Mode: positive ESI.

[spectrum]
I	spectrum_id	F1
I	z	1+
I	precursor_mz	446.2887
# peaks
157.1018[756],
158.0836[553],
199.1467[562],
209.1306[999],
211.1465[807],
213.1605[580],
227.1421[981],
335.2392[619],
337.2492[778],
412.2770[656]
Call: Level 3: related to the [M+H-2H2O]+ ion of glycocholic acid, CC(CCC(=O)NCC(=O)O)C1CCC2C3C(O)CC4CC(O)CCC4(C)C3CC(O)C12C, with +O (+15.9949 Da). (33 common, 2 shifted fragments) That gives C26H40NO5+. Likely change: an extra oxygen (hydroxylated or oxidized form). The formula is firmer than the structure. RT 4.5 min.
Fragment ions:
- 157.1018 C12H13+
- 199.1467 C15H19+
- 209.1306 C16H17+
- 211.1465 C16H19+
- 227.1421 C16H19O+
- 335.2392 C24H31O+
- 337.2492 C24H33O+

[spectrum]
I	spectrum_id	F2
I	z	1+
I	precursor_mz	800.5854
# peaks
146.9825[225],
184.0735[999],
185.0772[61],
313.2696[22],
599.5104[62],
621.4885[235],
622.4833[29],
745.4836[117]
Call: Likely formula C44H82NO9P ([M+H]+, ion C44H83NO9P+). RT 9.6 min.
Fragment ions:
- 146.9825 C4H4O4P+

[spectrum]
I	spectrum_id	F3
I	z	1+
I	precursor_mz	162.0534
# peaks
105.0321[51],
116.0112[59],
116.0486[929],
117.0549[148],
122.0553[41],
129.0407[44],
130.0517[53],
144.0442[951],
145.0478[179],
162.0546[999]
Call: Likely formula C9H7NO2 ([M+H]+, ion C9H8NO2+). RT 2.5 min.
Fragment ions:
- 105.0321 C7H5O+ loss of C2H3NO
- 116.0486 C8H6N+ loss of CH2O2
- 144.0442 C9H6NO+ loss of H2O
- 162.0546 C9H8NO2+ precursor
Possible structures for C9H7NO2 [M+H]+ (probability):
- 0.21 2,4-Quinolinediol, Oc1cc(O)c2ccccc2n1
- 0.06 2,8-Quinolinediol, O=c1ccc2cccc(O)c2[nH]1
- 0.04 quinoline-2,6-diol, Oc1ccc2nc(O)ccc2c1
- 0.04 7-hydroxy-1H-quinolin-2-one, O=c1ccc2ccc(O)cc2[nH]1
- 0.65 something else

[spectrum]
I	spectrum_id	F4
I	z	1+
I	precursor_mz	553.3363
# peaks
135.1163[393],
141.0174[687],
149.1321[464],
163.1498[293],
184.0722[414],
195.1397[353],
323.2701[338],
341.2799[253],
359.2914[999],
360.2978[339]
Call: [M+H]+ of Lithocholic acid 3-glucuronide (C30H48O9); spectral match. CC(CCC(=O)O)C1CCC2C3CCC4CC(OC5OC(C(=O)O)C(O)C(O)C5O)CCC4(C)C3CCC12C A positional isomer or stereoisomer could give the same spectrum. RT 5.4 min.
Fragment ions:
- 135.1163 C10H15+
- 141.0174 C6H5O4+
- 149.1321 C11H17+
- 323.2701 C24H35+
- 341.2799 C24H37O+
- 359.2914 C24H39O2+

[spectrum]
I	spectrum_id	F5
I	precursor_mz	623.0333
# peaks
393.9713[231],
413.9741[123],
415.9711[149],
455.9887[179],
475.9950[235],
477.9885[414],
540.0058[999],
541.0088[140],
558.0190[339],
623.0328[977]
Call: No annotation. RT 4.7 min.

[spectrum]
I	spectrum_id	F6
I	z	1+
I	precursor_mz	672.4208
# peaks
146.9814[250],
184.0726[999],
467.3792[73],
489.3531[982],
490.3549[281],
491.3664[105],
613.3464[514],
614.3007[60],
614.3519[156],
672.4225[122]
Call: Ion formula C33H64NNaO9P+; adduct and structure open. Class: Glycerophospholipids. RT 6.8 min.
Fragment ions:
- 146.9814 C2H5NaO4P+
- 613.3464 C30H55NaO9P+ loss of C3H9N
- 672.4225 C33H64NNaO9P+ precursor

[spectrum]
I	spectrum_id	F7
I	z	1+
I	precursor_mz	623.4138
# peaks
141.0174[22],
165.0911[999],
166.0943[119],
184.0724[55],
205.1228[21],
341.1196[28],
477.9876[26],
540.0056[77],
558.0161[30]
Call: Likely formula C35H58O9 ([M+H]+, ion C35H59O9+). Class: Prenol lipids. RT 6.9 min.
Fragment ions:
- 165.0911 C10H13O2+

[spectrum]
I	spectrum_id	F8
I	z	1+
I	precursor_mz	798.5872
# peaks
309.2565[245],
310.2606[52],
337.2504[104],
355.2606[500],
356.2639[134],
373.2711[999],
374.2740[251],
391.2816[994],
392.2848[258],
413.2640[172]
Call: Ion formula C48H80NO8+; adduct and structure open. This ion alone may not settle the call. RT 5.4 min.
Fragment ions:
- 309.2565 C23H33+
- 337.2504 C24H33O+
- 355.2606 C24H35O2+
- 373.2711 C24H37O3+
- 391.2816 C24H39O4+
- 413.2640 C26H37O4+

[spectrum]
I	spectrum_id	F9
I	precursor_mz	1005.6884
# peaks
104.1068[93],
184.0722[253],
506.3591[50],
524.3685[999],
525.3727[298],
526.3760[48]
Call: Unassigned. RT 6.4 min.

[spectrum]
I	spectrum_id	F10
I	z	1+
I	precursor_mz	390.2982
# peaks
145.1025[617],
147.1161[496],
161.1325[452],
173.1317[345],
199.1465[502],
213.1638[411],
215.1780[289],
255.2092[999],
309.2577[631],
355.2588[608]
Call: Ion formula C24H40NO3+; adduct and structure open. RT 4.9 min.
Fragment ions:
- 145.1025 C11H13+
- 147.1161 C11H15+
- 161.1325 C12H17+
- 173.1317 C13H17+
- 199.1465 C15H19+
- 213.1638 C16H21+
- 215.1780 C16H23+
- 255.2092 C19H27+
- 309.2577 C23H33+ loss of CH7NO3
- 355.2588 C24H35O2+ loss of H2O + NH3
Possible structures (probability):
- 0.07 CC(CCC(=O)O)C1CCC2C3=CCC4CCCCC4(C)C3CC(=O)C21C as [M+NH4]+ (in silico)
- 0.03 CC(CCC(=O)O)C1CCC2C3CCC4CC(N)CCC4(C)C3CC(=O)C12C as [M+H]+ (in silico)
- 0.90 something else

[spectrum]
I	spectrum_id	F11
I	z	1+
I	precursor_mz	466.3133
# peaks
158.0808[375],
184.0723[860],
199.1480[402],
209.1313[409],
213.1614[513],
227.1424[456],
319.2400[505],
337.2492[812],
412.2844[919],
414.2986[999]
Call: Ion C26H44NO6+; neutral C26H43NO6, RDBE 6; structure open. RT 5.5 min.
Fragment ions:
- 158.0808 C7H12NO3+
- 199.1480 C15H19+
- 209.1313 C16H17+
- 213.1614 C16H21+
- 227.1424 C16H19O+
- 319.2400 C24H31+
- 337.2492 C24H33O+
- 412.2844 C26H38NO3+ loss of 3 H2O

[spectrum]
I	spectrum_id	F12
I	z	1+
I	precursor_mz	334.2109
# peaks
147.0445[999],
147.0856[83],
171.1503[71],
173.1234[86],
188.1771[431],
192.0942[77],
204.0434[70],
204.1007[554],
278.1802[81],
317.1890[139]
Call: Likely formula C18H27N3O3 ([M+H]+, ion C18H28N3O3+). RT 2.6 min.
Fragment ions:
- 147.0445 C9H7O2+
- 171.1503 C9H19N2O+
- 204.1007 C12H14NO2+
Possible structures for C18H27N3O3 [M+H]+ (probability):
- 0.13 CC(=O)NCCCNCCCCNC(=O)C=Cc1ccc(O)cc1 (in silico)
- 0.87 something else

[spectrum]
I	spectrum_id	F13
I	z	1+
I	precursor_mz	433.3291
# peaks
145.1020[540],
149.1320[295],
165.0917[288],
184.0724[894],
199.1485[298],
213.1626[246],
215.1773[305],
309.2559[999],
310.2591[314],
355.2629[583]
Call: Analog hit: 12-Ketolithocholic acid | CC(CCC(=O)O)C1CCC2C3CCC4CC(O)CCC4(C)C3CC(=O)C12C | [M+H]+ | delta +42.0470 | +C3H6. 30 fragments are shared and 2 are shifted. So [M+H]+ of C27H44O4. The formula is firmer than the structure. RT 6.8 min.
Fragment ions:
- 145.1020 C11H13+
- 149.1320 C11H17+
- 199.1485 C15H19+
- 213.1626 C16H21+
- 215.1773 C16H23+
- 355.2629 C24H35O2+ loss of C3H10O2

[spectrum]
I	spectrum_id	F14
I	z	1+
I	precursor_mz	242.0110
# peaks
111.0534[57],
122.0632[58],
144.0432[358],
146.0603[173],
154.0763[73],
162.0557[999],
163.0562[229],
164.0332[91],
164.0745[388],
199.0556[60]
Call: Likely formula C9H7NO5S ([M+H]+, ion C9H8NO5S+). RT 0.9 min.
Fragment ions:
- 144.0432 C9H6NO+ loss of H2O4S
- 146.0603 C9H8NO+ loss of O4S
- 162.0557 C9H8NO2+ loss of SO3
- 164.0332 C8H6NO3+ loss of CH2O2S
Possible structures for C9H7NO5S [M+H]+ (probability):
- 0.10 2,8-Quinolinediol 2-sulfate, O=S(=O)(O)Oc1ccc2cccc(O)c2n1
- 0.03 O=S(=O)(O)Oc1cc(O)c2ccccc2n1 (in silico)
- 0.87 something else

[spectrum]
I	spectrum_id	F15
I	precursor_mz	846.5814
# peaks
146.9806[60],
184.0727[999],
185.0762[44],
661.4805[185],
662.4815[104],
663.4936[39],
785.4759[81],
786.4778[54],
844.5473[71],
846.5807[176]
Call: No confident match or formula. RT 7.8 min.

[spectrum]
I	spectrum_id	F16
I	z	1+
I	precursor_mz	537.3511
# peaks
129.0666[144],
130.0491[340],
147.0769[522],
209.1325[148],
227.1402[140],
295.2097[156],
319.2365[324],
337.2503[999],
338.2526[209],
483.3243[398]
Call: [M+H]+, C29H48N2O7, CC(CCC(=O)NC(CCC(N)=O)C(=O)O)C1CCC2C3C(O)CC4CC(O)CCC4(C)C3CC(O)C12C, Gln-CA [level 2]. RT 4.4 min.
Fragment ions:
- 129.0666 C5H9N2O2+
- 130.0491 C5H8NO3+ from *C(CCC(N)=O)C(=O)O
- 147.0769 C5H11N2O3+ from *NC(CCC(N)=O)C(=O)O
- 209.1325 C16H17+
- 295.2097 C14H31O6+
- 337.2503 C19H33N2O3+
- 483.3243 C29H43N2O4+ loss of 3 H2O

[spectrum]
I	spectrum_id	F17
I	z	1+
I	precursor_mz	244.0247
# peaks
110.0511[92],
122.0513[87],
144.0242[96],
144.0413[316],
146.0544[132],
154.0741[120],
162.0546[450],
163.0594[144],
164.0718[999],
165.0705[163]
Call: Likely formula C9H9NO5S ([M+H]+, ion C9H10NO5S+). RT 0.9 min.
Fragment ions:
- 162.0546 C9H8NO2+ loss of H2O3S
- 164.0718 C9H10NO2+ loss of SO3
Possible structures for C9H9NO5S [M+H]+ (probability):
- 0.09 O=C1CCc2cc(OS(=O)(=O)O)ccc2N1 (in silico)
- 0.08 1-methyl-5,6-dioxo-2,3-dihydroindole-2-sulfonic acid, CN1C2=CC(=O)C(=O)C=C2CC1S(=O)(=O)O
- 0.03 O=C1CCc2cccc(OS(=O)(=O)O)c2N1 (in silico)
- 0.80 something else

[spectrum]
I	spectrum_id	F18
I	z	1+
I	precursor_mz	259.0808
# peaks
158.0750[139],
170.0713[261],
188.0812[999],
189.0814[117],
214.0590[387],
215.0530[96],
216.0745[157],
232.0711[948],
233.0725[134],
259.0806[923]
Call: Likely formula C12H10N4O3 ([M+H]+, ion C12H11N4O3+). RT 2.6 min.
Fragment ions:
- 170.0713 C10H8N3+ loss of C2H3NO3
- 188.0812 C10H10N3O+ loss of C2HNO2
- 214.0590 C11H8N3O2+ loss of CH3NO
- 216.0745 C11H10N3O2+ loss of HNCO
- 232.0711 C11H10N3O3+ loss of HCN
- 259.0806 C12H11N4O3+ precursor
Possible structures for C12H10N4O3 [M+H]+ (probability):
- 0.30 11-hydroxylumichrome, Cc1cc2nc3[nH]c(=O)[nH]c(=O)c3nc2cc1CO
- 0.06 8-(hydroxymethyl)-7-methyl-1H-benzo[g]pteridine-2,4-dione, Cc1cc2nc3c(=O)[nH]c(=O)nc-3[nH]c2cc1CO (in silico)
- 0.64 something else

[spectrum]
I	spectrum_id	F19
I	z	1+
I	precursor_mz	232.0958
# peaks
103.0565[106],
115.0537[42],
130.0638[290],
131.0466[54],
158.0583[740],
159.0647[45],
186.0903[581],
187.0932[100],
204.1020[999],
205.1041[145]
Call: Likely formula C13H13NO3 ([M+H]+, ion C13H14NO3+). RT 3.3 min.
Fragment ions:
- 115.0537 C9H7+
- 130.0638 C9H8N+
- 158.0583 C10H8NO+ loss of C3H6O2
- 186.0903 C12H12NO+ loss of CH2O2
- 204.1020 C12H14NO2+ loss of CO

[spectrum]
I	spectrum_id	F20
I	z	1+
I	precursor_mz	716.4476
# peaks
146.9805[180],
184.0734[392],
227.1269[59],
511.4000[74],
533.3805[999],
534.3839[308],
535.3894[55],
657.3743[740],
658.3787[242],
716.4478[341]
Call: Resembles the [M+Na]+ spectrum of PC 21:1;O2 (m/z 632.3534); the precursor differs by +C6H12. (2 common, 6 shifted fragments) Ion C35H68NNaO10P+, neutral C35H68NO10P. Probably C6H12 more (longer chain); the site is not known. The formula is firmer than the structure. RT 6.9 min.
Fragment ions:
- 146.9805 C2H5NaO4P+
- 657.3743 C32H59NaO10P+ loss of C3H9N
- 716.4478 C35H68NNaO10P+ precursor

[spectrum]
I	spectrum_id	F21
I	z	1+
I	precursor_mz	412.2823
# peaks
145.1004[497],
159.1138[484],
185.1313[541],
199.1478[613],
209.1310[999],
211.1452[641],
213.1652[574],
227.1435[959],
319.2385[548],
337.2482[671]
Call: Ion formula C26H38NO3+; adduct and structure open. Class: Steroids and steroid derivatives. Possibly formed in the source. RT 4.2 min.
Fragment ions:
- 145.1004 C11H13+
- 185.1313 C14H17+
- 199.1478 C15H19+
- 209.1310 C16H17+
- 213.1652 C16H21+
- 227.1435 C16H19O+
- 319.2385 C24H31+ loss of C2H7NO3
- 337.2482 C24H33O+ loss of C2H5NO2

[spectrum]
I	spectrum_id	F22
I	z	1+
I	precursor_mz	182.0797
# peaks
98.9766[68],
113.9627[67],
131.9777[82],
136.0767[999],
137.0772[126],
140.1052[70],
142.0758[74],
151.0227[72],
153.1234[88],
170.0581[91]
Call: Likely formula C9H11NO3 ([M+H]+, ion C9H12NO3+). RT 3.3 min.
Fragment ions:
- 136.0767 C8H10NO+ loss of CH2O2

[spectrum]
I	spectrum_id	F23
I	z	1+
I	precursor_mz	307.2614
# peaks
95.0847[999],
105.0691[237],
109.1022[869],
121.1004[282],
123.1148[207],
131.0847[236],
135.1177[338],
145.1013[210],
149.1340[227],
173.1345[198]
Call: Ion formula C20H35O2+; adduct and structure open. RT 7.5 min.
Fragment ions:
- 95.0847 C7H11+
- 105.0691 C8H9+
- 109.1022 C8H13+
- 121.1004 C9H13+
- 123.1148 C9H15+
- 131.0847 C10H11+
- 135.1177 C10H15+
- 145.1013 C11H13+

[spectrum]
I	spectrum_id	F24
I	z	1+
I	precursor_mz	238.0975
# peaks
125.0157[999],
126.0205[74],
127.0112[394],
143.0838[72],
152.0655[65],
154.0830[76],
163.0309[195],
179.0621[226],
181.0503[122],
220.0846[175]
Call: Ion formula C13H17ClNO+; adduct and structure open. Class: Benzene and substituted derivatives. RT 2.8 min.
Fragment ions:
- 125.0157 C7H6Cl+
- 143.0838 C11H11+ loss of C2H6ClNO
- 163.0309 C10H8Cl+ loss of C3H9NO
- 179.0621 C11H12Cl+ loss of C2H5NO

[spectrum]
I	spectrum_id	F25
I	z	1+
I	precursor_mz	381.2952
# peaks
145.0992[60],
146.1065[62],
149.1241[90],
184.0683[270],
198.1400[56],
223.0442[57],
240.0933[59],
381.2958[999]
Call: Ion formula C21H42NaO4+; adduct and structure open. This ion alone may not settle the call. RT 7.7 min.

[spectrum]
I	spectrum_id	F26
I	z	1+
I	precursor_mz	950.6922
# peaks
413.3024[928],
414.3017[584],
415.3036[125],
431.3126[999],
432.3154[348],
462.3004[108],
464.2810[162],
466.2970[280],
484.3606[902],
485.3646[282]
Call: Likely formula C27H46O6 ([2M+NH4]+, ion C54H96NO12+). This ion alone may not settle the call. RT 5.3 min.
Fragment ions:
- 413.3024 C27H41O3+
- 414.3017 C26H40NO3+
- 431.3126 C27H43O4+

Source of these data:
Source given for the study: animalia
Acquired on: maXis
Preparation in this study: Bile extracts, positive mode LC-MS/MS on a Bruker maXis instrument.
Method: positive mode LC-MS/MS, maXis
Material: bile
Project: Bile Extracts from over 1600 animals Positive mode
